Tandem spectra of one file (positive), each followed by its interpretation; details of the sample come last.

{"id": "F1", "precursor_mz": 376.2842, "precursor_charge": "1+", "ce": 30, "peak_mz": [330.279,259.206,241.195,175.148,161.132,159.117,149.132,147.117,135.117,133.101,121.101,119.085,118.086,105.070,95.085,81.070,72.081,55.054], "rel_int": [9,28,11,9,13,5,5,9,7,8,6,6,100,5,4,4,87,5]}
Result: Main product ions: 259.206 C18H27O+, 161.132 C12H17+, 118.086 C5H12NO2+, 72.081 C4H10N+. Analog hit: FA 18:4 amide of leucine | [M+H]+ | delta -14.0157 | -CH2. That gives C23H37NO3 ([M+H]+). Suggests one CH2 fewer (demethylated form or lower homolog). Eluted at 4.5 min.

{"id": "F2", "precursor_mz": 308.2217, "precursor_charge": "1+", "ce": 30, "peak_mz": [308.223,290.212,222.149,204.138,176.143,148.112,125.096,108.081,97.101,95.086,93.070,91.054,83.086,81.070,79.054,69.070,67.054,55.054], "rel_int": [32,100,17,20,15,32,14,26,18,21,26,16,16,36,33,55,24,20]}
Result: Peaks explained: 290.212 C18H28NO2+, 148.112 C10H14N+, 93.070 C7H9+, 81.070 C6H9+, 79.054 C6H7+, 69.070 C5H9+. Ion formula C18H30NO3+; adduct and structure open. (p = 1.00). Eluted at 4.5 min.

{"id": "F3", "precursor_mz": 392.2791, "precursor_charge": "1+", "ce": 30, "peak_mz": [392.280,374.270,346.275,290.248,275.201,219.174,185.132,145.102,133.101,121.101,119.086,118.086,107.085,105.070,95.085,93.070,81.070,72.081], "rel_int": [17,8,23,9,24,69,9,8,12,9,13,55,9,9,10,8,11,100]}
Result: Fragment formulas: 118.086 C5H12NO2+, 72.081 C4H10N+. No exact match. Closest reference: FA 18:3 amide of norvaline ([M+H]+ 378.3003), shifted by +13.9793 (+O -H2). Likely C23H37NO4, observed as [M+H]+. The link is tentative. Eluted at 4.5 min.

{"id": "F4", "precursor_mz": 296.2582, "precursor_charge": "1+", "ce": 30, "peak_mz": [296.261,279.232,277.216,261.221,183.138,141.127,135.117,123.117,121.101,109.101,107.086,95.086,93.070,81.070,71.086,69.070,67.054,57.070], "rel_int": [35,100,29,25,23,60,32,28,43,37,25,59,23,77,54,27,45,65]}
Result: Peaks explained: 279.232 C18H31O2+, 141.127 C9H17O+, 95.086 C7H11+, 81.070 C6H9+, 71.086 C5H11+, 57.070 C4H9+. Ion formula C18H34NO2+; adduct and structure open. (p = 1.00). Eluted at 4.5 min.

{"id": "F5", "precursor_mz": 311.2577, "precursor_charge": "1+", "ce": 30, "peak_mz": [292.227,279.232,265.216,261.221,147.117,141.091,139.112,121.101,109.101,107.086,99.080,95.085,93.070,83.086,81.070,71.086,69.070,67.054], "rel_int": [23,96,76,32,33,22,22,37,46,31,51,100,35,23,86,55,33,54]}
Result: Main product ions: 279.232 C18H31O2+, 95.085 C7H11+. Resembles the [M+H-H2O]+ spectrum of 8-hydroxy-8-(3-octyloxiran-2-yl)octanoic acid (CCCCCCCCC1OC1C(O)CCCCCCC(=O)O, m/z 297.2424); the precursor differs by +CH2. That gives C19H35O3+. Treat the relationship as a lead only. Eluted at 4.5 min.

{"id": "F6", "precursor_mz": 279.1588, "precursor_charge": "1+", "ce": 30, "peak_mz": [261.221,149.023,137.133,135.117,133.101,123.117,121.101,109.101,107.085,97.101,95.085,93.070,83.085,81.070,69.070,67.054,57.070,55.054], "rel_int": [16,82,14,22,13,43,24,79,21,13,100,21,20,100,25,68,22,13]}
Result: Likely formula C16H22O4 ([M+H]+, ion C16H23O4+). (p = 0.98). Eluted at 4.5 min.

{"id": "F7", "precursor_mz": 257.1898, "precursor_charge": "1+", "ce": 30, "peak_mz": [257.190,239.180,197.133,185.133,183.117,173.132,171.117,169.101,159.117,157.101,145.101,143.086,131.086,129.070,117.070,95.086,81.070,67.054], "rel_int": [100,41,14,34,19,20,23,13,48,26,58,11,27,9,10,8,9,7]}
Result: Assigned ions: 239.180 C18H23+, 185.133 C14H17+, 159.117 C12H15+, 145.101 C11H13+. Ion formula C18H25O+; adduct and structure open. (p = 1.00). Eluted at 4.5 min.

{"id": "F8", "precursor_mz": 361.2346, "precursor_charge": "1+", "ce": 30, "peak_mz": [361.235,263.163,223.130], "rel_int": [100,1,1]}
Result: Ion formula C20H34NaO4+; adduct and structure open. (p = 0.99). Eluted at 4.6 min.

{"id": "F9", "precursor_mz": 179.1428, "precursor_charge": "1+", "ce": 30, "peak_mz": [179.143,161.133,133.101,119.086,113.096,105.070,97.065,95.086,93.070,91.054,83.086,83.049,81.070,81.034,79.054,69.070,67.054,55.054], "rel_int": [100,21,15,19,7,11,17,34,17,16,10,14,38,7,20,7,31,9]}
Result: Ion formula C12H19O+; adduct and structure open. (p = 1.00). Eluted at 4.6 min.

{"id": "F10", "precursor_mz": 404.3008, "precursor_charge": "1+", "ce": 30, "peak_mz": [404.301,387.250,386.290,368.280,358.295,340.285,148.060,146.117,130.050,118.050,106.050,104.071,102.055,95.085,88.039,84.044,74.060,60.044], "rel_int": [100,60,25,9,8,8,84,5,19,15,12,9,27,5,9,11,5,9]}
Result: Likely formula C21H41NO6 ([M+H]+, ion C21H42NO6+). (p = 0.97). Eluted at 4.6 min.

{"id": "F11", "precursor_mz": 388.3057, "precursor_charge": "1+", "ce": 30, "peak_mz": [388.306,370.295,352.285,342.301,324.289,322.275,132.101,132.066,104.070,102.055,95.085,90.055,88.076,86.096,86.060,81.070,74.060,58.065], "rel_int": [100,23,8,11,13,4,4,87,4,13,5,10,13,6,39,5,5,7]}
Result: Likely formula C21H41NO5 ([M+H]+, ion C21H42NO5+). (p = 0.83). Eluted at 4.6 min.

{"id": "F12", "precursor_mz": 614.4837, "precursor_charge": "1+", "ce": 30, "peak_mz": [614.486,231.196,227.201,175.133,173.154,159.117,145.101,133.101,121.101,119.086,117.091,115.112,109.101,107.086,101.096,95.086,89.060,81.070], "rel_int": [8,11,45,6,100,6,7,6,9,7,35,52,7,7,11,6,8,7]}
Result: Likely formula C31H64O10 ([M+NH4]+, ion C31H68NO10+). Class: Organooxygen compounds. (p = 0.92). Eluted at 4.6 min.
Candidates for C31H64O10 [M+NH4]+, with the chance of each: CCCCOCC(C)OCC(C)OCC(C)OCC(C)OCC(C)OCC(C)OCC(C)OCC(C)OCC(C)O 43%; CCCCOC(C)COC(C)COC(C)COC(C)COC(C)COC(C)COC(C)COC(C)COC(C)CO 14%; other 43%

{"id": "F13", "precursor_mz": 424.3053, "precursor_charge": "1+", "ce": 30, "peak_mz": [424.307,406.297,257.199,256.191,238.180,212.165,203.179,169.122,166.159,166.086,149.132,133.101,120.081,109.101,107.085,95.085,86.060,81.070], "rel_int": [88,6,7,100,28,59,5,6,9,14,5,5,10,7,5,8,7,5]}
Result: Ion formula probably C24H42NO5+. (p = 0.70). Eluted at 4.6 min.

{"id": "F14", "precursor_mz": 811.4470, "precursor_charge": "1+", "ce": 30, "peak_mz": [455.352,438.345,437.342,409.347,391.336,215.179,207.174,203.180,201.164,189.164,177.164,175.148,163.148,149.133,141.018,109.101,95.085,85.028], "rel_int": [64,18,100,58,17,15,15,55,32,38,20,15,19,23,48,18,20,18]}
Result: Assigned ions: 455.352 C30H47O3+, 437.342 C30H45O2+, 409.347 C29H45O+, 203.180 C15H23+. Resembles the [M+H]+ spectrum of (3beta,5xi,9xi)-3-{[2-O-(beta-D-Glucopyranosyl)-beta-D-glucopyranosyl]oxy}-23-hydroxyolean-12-en-28-oic acid (CC1(C)CCC2(C(=O)O)CCC3(C)C(=CCC4C5(C)CCC(OC6OC(CO)C(O)C(O)C6OC6OC(CO)C(O)C(O)C6O)C(C)(CO)C5CCC43C)C2C1, m/z 797.4682); the precursor differs by +O -H2. Formula C42H66O15, [M+H]+. Suggests CH2 oxidized to a carbonyl. Eluted at 4.6 min.

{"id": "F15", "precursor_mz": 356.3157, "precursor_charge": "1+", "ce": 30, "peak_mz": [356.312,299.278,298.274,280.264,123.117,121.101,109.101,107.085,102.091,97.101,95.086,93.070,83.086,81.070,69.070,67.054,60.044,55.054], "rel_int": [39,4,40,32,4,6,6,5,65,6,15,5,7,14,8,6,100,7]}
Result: Ion formula C21H42NO3+; adduct and structure open. (p = 0.93). Eluted at 4.6 min.

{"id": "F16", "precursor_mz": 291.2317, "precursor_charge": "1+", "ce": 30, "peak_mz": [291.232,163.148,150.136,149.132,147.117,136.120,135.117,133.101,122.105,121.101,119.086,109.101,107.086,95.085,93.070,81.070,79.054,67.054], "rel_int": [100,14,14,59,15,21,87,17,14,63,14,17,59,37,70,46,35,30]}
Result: Ion formula C19H31O2+; adduct and structure open. (p = 1.00). Eluted at 4.7 min.

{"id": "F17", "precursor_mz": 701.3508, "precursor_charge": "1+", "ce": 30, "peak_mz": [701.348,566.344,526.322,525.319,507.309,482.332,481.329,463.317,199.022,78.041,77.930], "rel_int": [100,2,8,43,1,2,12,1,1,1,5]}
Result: Likely formula C36H54O12 ([M+Na]+, ion C36H54NaO12+). (p = 0.98). Eluted at 4.7 min.

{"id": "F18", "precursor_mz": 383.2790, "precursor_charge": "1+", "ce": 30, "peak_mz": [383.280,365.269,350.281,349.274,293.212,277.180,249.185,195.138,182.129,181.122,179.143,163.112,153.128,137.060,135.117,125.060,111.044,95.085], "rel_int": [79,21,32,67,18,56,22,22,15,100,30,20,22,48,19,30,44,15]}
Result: Likely formula C22H38O5 ([M+H]+, ion C22H39O5+). (p = 0.85). Eluted at 4.7 min.

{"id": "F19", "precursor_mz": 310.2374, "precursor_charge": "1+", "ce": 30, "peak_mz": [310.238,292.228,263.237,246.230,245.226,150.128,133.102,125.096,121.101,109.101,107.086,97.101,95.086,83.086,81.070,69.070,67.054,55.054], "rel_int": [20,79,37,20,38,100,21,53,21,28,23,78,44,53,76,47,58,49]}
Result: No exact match. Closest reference: bempedoic acid, CC(C)(CCCCCC(O)CCCCCC(C)(C)C(=O)O)C(=O)O ([M+H-2H2O]+ 309.2424), shifted by +0.9952 (+N -CH). Ion formula C18H32NO3+. The formula is firmer than the structure. Eluted at 4.7 min.

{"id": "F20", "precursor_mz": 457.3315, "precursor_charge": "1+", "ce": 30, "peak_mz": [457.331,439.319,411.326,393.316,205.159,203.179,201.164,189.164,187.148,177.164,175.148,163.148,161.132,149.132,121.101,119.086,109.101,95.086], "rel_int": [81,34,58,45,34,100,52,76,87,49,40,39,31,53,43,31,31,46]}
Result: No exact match. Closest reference: Platanic acid, CC(=O)C1CCC2(C(=O)O)CCC3(C)C(CCC4C5(C)CCC(O)C(C)(C)C5CCC43C)C12 ([M+H]+ 459.3469), shifted by -2.0157 (-H2). So [M+H]+ of C29H44O4. Treat the relationship as a lead only. Eluted at 4.7 min.

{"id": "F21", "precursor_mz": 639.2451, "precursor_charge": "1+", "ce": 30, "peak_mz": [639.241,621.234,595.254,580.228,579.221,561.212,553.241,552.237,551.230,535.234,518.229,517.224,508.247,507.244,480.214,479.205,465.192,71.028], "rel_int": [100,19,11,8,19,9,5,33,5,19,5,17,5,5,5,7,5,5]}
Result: Level 4: C32H39ClF3N2O6+. Eluted at 4.7 min.

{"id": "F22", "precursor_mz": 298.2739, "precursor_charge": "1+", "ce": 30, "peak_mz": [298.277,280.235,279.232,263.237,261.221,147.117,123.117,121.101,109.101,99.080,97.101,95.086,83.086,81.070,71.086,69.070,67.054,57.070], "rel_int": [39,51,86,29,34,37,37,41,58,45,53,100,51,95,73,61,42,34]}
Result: Fragment formulas: 109.101 C8H13+, 97.101 C7H13+, 95.086 C7H11+, 81.070 C6H9+, 71.086 C5H11+, 69.070 C5H9+. Ion formula C18H36NO2+; adduct and structure open. (p = 1.00). Eluted at 4.7 min.

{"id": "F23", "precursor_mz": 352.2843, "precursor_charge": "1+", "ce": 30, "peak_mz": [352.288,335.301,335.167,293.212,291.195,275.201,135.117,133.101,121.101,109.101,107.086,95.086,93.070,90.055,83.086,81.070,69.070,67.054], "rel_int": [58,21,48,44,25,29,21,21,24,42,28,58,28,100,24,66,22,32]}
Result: Unassigned. Eluted at 4.7 min.

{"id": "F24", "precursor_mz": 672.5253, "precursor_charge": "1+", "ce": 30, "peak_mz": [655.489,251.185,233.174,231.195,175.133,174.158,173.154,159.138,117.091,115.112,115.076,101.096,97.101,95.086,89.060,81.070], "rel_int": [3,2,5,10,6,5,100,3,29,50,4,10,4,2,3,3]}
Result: Assigned ions: 173.154 C10H21O2+, 115.112 C7H15O+. Likely formula C34H70O11 ([M+NH4]+, ion C34H74NO11+). Class: Organooxygen compounds. (p = 0.94). Eluted at 4.7 min.
Candidates for C34H70O11 [M+NH4]+, with the chance of each: CCCCOC(C)COC(C)COC(C)COC(C)COC(C)COC(C)COC(C)COC(C)COC(C)COC(C)CO 15%; CCCCOCC(C)OCC(C)OCC(C)OCC(C)OCC(C)OCC(C)OCC(C)OCC(C)OCC(C)OCC(C)O (in silico) 12%; other 73%

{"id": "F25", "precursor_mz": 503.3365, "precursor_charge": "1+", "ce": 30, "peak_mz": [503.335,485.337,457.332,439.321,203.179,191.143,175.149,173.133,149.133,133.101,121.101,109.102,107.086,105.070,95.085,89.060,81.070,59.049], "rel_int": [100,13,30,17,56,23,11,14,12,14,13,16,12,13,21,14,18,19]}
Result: The ion is best explained as C30H47O6+. Eluted at 4.7 min.

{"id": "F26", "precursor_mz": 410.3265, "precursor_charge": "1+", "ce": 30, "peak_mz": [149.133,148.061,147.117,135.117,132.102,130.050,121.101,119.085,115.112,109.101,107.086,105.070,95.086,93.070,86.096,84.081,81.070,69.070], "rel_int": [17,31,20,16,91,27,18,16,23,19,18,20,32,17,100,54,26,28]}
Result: Assigned ions: 132.102 C6H14NO2+, 95.086 C7H11+, 86.096 C5H12N+, 84.081 C5H10N+. Ion formula C24H44NO4+; adduct and structure open. (p = 1.00). Eluted at 4.7 min.

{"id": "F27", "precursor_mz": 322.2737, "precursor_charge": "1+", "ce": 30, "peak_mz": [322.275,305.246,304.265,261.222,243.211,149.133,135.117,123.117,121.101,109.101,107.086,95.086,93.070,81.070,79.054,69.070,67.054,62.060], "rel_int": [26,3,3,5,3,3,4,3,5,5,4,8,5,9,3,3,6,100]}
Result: Ion formula C20H36NO2+; adduct and structure open. Class: Organonitrogen compounds. (p = 1.00). Eluted at 4.7 min.

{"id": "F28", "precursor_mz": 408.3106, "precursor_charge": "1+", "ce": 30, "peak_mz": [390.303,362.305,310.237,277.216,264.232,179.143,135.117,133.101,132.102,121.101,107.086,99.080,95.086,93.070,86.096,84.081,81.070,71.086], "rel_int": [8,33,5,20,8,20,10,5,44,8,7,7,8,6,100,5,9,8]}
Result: Main product ions: 362.305 C23H40NO2+, 277.216 C18H29O2+, 179.143 C12H19O+, 135.117 C10H15+, 132.102 C6H14NO2+, 86.096 C5H12N+. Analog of FA 16:2 amide of leucine; mass difference +42.0106, +C2H2O. Formula C24H41NO4, [M+H]+. The scaffold is a hypothesis. Eluted at 4.7 min.

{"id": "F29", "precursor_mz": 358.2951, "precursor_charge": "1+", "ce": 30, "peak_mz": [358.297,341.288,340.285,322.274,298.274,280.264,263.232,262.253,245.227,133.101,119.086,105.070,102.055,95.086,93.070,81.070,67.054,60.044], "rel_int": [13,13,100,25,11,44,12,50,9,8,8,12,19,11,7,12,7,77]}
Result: Ion formula C20H40NO4+; adduct and structure open. (p = 1.00). Eluted at 4.8 min.

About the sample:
Source: Medicago sativa (alfalfa silage)
MS platform: Thermo Orbitrap Exploris 120
Study design: Alfalfa silage was prepared with or without a Lactiplantibacillus plantarum BX62 inoculant and analysed by untargeted metabolomics. The study asks whether inoculation changes silage flavonoid content, which is linked to higher milk fat in goats fed the silage.
Material: alfalfa silage
Method: positive mode
Treatment: no inoculation (water spray control)
Sample: chromatography: Reversed phase; Phenomenex Kinetex HILIC (50 x 2.1 mm, 2.6 μm); factor: No inoculation
Project: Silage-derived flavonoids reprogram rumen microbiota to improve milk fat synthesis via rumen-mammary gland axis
